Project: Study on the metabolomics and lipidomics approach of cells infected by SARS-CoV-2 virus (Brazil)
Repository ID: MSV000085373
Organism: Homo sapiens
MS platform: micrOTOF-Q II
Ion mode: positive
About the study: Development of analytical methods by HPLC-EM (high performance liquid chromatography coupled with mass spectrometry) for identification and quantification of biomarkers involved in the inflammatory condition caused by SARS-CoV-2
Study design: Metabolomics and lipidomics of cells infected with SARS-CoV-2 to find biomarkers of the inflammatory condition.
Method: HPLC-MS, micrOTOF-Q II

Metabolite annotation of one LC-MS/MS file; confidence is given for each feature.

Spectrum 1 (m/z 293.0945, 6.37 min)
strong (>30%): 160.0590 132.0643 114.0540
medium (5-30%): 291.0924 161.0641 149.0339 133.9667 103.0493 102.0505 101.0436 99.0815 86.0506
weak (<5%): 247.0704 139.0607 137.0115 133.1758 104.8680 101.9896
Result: Best structure, with high confidence: EDTA, O=C(O)CN(CCN(CC(=O)O)CC(=O)O)CC(=O)O (C10H16N2O8, [M+H]+). Class: Carboxylic acids and derivatives. Confidence 0.92.
Assigned peaks: 160.0590 C6H10NO4+; 149.0339 C7H5N2O2+; 132.0643 C5H10NO3+; 114.0540 C5H8NO2+; 103.0493 C3H7N2O2+
Structure candidates for C10H16N2O8 [M+H]+, most likely first: 0.92 EDTA, O=C(O)CN(CCN(CC(=O)O)CC(=O)O)CC(=O)O; 0.08 not listed

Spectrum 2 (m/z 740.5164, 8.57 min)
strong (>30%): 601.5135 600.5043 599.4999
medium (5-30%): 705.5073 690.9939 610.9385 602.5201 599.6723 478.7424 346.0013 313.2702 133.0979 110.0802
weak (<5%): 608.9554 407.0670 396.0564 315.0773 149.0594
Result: Fragments are those of a phosphatidylethanolamine. Mass fits PE 36:4, C41H74NO8P, as [M+H]+.
Assigned peaks: 601.5135 C39H69O4+; 599.4999 C39H67O4+; 313.2702 C19H37O3+; 149.0594 C9H9O2+

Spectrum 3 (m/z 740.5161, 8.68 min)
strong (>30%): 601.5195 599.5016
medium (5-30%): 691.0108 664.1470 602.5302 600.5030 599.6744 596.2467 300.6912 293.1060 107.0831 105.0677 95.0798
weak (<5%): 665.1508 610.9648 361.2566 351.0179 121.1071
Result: Fragments are those of a phosphatidylethanolamine. Mass fits PE 36:4, C41H74NO8P, as [M+H]+. Only the total of carbons and double bonds is known.
Assigned peaks: 601.5195 C39H69O4+; 599.5016 C39H67O4+

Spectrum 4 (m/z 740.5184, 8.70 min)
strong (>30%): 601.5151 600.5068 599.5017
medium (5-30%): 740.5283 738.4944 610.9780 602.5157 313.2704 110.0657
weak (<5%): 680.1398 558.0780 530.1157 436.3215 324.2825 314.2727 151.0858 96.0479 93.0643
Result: Lipid: PE 36:4 (C41H74NO8P, [M+H]+).
Assigned peaks: 601.5151 C39H69O4+; 599.5017 C39H67O4+; 313.2704 C19H37O3+

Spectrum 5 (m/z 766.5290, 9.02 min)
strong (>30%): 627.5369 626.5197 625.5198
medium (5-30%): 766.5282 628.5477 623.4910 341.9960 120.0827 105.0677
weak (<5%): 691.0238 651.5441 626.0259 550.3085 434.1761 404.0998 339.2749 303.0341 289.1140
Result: Lipid: PE 38:5 (C43H76NO8P, [M+H]+). Only the total of carbons and double bonds is known.
Assigned peaks: 766.5282 C43H77NO8P+ precursor; 626.5197 C37H73NO4P+; 625.5198 C41H69O4+

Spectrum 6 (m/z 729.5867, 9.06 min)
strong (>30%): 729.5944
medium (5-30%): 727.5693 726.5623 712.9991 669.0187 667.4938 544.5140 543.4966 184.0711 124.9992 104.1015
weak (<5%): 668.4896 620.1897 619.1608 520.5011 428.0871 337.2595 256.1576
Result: sphingomyelin; SM 36:2;O2; C41H81N2O6P; [M+H]+.
Assigned peaks: 729.5944 C41H82N2O6P+ precursor; 184.0711 C5H15NO4P+; 124.9992 C2H6O4P+

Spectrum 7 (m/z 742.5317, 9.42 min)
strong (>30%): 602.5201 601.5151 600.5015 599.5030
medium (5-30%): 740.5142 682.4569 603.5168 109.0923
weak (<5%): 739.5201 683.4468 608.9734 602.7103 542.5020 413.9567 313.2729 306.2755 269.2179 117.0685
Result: phosphatidylethanolamine; PE 36:3; C41H76NO8P; [M+H]+.
Assigned peaks: 601.5151 C39H69O4+; 599.5030 C39H67O4+; 313.2729 C19H37O3+; 306.2755 C20H36NO+

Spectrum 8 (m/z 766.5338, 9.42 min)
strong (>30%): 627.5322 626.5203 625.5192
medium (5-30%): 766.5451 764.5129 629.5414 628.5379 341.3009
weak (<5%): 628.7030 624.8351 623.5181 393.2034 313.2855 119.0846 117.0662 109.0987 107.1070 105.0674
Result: Fragments are those of a phosphatidylethanolamine. Mass fits PE 38:5, C43H76NO8P, as [M+H]+. Only the total of carbons and double bonds is known.
Assigned peaks: 627.5322 C41H71O4+; 625.5192 C41H69O4+; 341.3009 C21H41O3+; 119.0846 C9H11+

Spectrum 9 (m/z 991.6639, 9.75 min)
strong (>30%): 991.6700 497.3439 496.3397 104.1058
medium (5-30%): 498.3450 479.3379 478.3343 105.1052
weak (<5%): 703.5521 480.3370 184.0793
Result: The ion is C48H101N2O14P2+. Class: Glycerophospholipids. Confidence 0.98.
Assigned peaks: 991.6700 C48H101N2O14P2+ precursor; 184.0793 C5H14NO6+; 104.1058 C5H14NO+

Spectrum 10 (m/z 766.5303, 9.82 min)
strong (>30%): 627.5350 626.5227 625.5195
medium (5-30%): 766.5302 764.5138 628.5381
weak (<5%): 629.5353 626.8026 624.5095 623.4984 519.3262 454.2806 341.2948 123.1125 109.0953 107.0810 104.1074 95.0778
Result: PE 38:5, C43H76NO8P, [M+H]+; phosphatidylethanolamine by its class-specific fragments. Sum composition; the individual chains are not resolved.
Assigned peaks: 766.5302 C43H77NO8P+ precursor; 627.5350 C41H71O4+; 625.5195 C41H69O4+

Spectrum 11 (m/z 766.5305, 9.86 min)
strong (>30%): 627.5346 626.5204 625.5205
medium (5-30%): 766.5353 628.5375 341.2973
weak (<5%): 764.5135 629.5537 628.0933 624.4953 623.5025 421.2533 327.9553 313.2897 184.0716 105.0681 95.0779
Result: phosphatidylethanolamine; PE 38:5; C43H76NO8P; [M+H]+. Only the total of carbons and double bonds is known.
Assigned peaks: 766.5353 C43H77NO8P+ precursor; 627.5346 C41H71O4+; 626.5204 C37H73NO4P+; 625.5205 C41H69O4+; 105.0681 C8H9+

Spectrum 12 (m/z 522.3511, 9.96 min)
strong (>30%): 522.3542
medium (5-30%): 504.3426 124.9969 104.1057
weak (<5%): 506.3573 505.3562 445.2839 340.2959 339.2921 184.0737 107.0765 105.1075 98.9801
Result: The ion is C26H53NO7P+. Class: Glycerophospholipids. Confidence 0.90.
Assigned peaks: 522.3542 C26H53NO7P+ precursor; 504.3426 C26H51NO6P+ (H2O lost); 104.1057 C5H14NO+

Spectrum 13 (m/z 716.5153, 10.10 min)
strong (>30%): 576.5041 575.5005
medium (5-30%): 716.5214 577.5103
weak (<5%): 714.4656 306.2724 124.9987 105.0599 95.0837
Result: PE 34:2, C39H74NO8P, [M+H]+; phosphatidylethanolamine by its class-specific fragments.
Assigned peaks: 716.5214 C39H75NO8P+ precursor; 575.5005 C37H67O4+

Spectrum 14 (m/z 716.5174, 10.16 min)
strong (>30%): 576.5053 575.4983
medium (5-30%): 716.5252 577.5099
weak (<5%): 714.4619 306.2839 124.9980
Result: [M+H]+ of PE 34:2, C39H74NO8P (rule-based lipid annotation). Only the total of carbons and double bonds is known.
Assigned peaks: 716.5252 C39H75NO8P+ precursor; 576.5053 C33H71NO4P+; 575.4983 C37H67O4+

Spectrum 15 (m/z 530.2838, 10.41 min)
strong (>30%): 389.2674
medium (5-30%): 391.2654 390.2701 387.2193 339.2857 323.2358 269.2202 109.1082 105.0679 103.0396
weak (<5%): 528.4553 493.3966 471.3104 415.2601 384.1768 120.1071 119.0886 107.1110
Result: The ion is C26H45NO8P+. Class: Glycerophospholipids. Confidence 0.94.
Assigned peaks: 389.2674 C24H37O4+; 339.2857 C21H39O3+; 323.2358 C23H31O+; 103.0396 C4H7O3+

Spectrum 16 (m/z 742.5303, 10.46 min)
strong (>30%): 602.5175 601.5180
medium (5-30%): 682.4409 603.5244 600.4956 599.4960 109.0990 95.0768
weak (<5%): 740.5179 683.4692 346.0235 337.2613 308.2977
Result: Level 3: PE 36:3 | C41H76NO8P | [M+H]+. Sum composition; the individual chains are not resolved.
Assigned peaks: 601.5180 C39H69O4+; 600.4956 C38H66NO4+

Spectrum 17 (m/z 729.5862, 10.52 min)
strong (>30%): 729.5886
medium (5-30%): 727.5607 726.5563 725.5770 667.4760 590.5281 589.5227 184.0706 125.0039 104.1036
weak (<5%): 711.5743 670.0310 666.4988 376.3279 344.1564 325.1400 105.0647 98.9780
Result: SM 36:2;O2, C41H81N2O6P, [M+H]+; sphingomyelin by its class-specific fragments. Sum composition; the individual chains are not resolved.
Assigned peaks: 729.5886 C41H82N2O6P+ precursor; 711.5743 C41H80N2O5P+ (H2O lost); 105.0647 C3H9N2O2+

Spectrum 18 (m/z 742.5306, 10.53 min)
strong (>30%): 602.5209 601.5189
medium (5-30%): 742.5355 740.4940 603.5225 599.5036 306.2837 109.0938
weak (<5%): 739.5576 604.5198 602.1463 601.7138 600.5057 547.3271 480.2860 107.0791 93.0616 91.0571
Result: Fragments are those of a phosphatidylethanolamine. Mass fits PE 36:3, C41H76NO8P, as [M+H]+. Sum composition; the individual chains are not resolved.
Assigned peaks: 742.5355 C41H77NO8P+ precursor; 601.5189 C39H69O4+; 599.5036 C39H67O4+

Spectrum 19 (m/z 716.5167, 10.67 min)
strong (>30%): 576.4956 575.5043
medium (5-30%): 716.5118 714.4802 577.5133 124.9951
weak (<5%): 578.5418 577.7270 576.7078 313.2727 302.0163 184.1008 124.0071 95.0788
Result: [M+H]+ of PE 34:2, C39H74NO8P (rule-based lipid annotation).
Assigned peaks: 716.5118 C39H75NO8P+ precursor; 577.5133 C37H69O4+; 576.4956 C36H66NO4+; 575.5043 C37H67O4+

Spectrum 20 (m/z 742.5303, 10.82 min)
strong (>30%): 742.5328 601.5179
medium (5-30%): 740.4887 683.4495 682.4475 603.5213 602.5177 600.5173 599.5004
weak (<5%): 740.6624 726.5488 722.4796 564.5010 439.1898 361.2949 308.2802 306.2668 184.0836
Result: Lipid: PE 36:3 (C41H76NO8P, [M+H]+).
Assigned peaks: 742.5328 C41H77NO8P+ precursor; 601.5179 C39H69O4+; 599.5004 C39H67O4+

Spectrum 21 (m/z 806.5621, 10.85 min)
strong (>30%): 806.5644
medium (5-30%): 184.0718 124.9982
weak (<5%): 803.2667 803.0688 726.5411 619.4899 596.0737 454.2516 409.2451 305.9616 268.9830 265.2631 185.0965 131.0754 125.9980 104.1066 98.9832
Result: Fragments are those of a phosphatidylcholine. Mass fits PC 38:6, C46H80NO8P, as [M+H]+. Only the total of carbons and double bonds is known.
Assigned peaks: 806.5644 C46H81NO8P+ precursor; 726.5411 C41H77NO7P+ (C5H4O lost); 454.2516 C20H41NO8P+; 268.9830 C10H6O7P+; 185.0965 C13H13O+; 184.0718 C5H15NO4P+; 124.9982 C2H6O4P+; 104.1066 C5H14NO+; 98.9832 H4O4P+

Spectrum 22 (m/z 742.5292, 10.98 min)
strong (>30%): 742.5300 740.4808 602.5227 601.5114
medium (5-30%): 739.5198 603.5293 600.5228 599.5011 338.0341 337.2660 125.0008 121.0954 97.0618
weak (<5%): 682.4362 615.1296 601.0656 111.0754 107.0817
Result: [M+H]+ of PE 36:3, C41H76NO8P (rule-based lipid annotation).
Assigned peaks: 742.5300 C41H77NO8P+ precursor; 603.5293 C39H71O4+; 602.5227 C35H73NO4P+; 599.5011 C39H67O4+

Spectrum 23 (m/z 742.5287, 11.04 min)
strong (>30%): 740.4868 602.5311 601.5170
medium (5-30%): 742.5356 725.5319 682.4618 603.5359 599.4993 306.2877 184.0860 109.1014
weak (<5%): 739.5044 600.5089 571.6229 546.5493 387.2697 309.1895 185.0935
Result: [M+H]+ of PE 36:3, C41H76NO8P (rule-based lipid annotation). Only the total of carbons and double bonds is known.
Assigned peaks: 742.5356 C41H77NO8P+ precursor; 601.5170 C39H69O4+; 600.5089 C35H71NO4P+; 599.4993 C39H67O4+; 109.1014 C8H13+

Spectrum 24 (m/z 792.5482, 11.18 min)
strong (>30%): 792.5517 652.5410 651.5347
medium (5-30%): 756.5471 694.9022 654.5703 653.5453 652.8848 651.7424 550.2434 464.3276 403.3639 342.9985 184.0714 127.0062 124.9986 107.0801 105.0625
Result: The ion is C45H79NO8P+. Class: Glycerophospholipids. Confidence 0.99.
Assigned peaks: 792.5517 C45H79NO8P+ precursor; 652.5410 C39H75NO4P+; 651.5347 C43H71O4+; 464.3276 C27H47NO3P+; 184.0714 C5H15NO4P+; 124.9986 C2H6O4P+

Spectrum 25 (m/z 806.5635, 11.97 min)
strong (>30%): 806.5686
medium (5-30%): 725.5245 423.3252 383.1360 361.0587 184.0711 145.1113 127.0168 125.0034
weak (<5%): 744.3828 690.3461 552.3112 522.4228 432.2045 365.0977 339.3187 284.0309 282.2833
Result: Lipid: PC 38:6 (C46H80NO8P, [M+H]+).
Assigned peaks: 806.5686 C46H81NO8P+ precursor; 725.5245 C45H74O5P+ (CH7NO3 lost); 423.3252 C29H43O2+; 383.1360 C22H24O4P+; 184.0711 C5H15NO4P+
